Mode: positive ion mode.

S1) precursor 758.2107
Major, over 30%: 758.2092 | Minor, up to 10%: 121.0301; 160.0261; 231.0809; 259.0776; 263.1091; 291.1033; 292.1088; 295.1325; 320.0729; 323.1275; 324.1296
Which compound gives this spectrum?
Unknown. Eluted at 303 s.

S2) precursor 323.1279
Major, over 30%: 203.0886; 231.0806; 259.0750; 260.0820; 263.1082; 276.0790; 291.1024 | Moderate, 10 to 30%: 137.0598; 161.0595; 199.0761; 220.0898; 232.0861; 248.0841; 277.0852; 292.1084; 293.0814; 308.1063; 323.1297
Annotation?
Level 3: related to the [M+H]+ ion of Terphenyllin, COc1cc(-c2ccc(O)cc2)c(OC)c(O)c1-c1ccc(O)cc1, with -O (-15.9949 Da). That gives C20H18O4 ([M+H]+). Treat the relationship as a lead only. Eluted at 380 s.
Annotated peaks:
  323.1297 = precursor
  293.0814 = C18H13O4+ loss of C2H6
  291.1024 = C19H15O3+ loss of CH4O
  277.0852 = C18H13O3+ loss of C2H6O
  276.0790 = C18H12O3+•
  260.0820 = C18H12O2+•
  259.0750 = C18H11O2+ loss of C2H8O2
  248.0841 = C17H12O2+•
  231.0806 = C17H11O+ loss of C3H8O3
  161.0595 = C10H9O2+ loss of C10H10O2

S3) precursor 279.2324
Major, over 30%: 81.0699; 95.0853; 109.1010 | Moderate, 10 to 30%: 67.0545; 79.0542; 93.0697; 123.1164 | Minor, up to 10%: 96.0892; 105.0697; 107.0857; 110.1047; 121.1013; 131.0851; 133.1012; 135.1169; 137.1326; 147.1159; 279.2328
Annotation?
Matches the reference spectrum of FA 18:3: C18H30O2, ion [M+H]+. Double-bond position and branching are not determined. (fatty acid). Eluted at 415 s.
Annotated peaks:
  279.2328 = precursor
  147.1159 = C11H15+ loss of C7H16O2
  137.1326 = C10H17+ loss of C8H14O2
  135.1169 = C10H15+ loss of C8H16O2
  133.1012 = C10H13+ loss of C8H18O2
  131.0851 = C10H11+ loss of C8H20O2
  123.1164 = C9H15+ loss of C9H16O2
  121.1013 = C9H13+ loss of C9H18O2
  109.1010 = C8H13+ loss of C10H18O2
  107.0857 = C8H11+ loss of C10H20O2
  105.0697 = C8H9+ loss of C10H22O2
  95.0853 = C7H11+ loss of C11H20O2
  93.0697 = C7H9+ loss of C11H22O2
  81.0699 = C6H9+ loss of C12H22O2
  79.0542 = C6H7+
  67.0545 = C5H7+

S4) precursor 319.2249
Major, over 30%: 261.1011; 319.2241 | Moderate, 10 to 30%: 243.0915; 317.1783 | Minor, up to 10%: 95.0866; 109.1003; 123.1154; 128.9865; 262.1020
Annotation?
Not annotated. Eluted at 416 s.

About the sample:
Source given for the study: food metagenome
Mass spectrometer: maXis
Study design: A broad survey of food and beverage samples (plant, animal, fungal, complex foods and drinks) profiled by untargeted LC-MS/MS after a standard ethanol extraction. The design is a reference catalogue of many food types rather than a controlled intervention.
Run details: food category: food_source_plant; method: C18 reverse phase UHPLC, ESI positive, Bruker maXis impact HD; extract: ethanol-water (19:1); material: Vegetables_pickled; setting: solid material, frozen
Data set: GFOP - Food - Beverage - Data set 1
Tags: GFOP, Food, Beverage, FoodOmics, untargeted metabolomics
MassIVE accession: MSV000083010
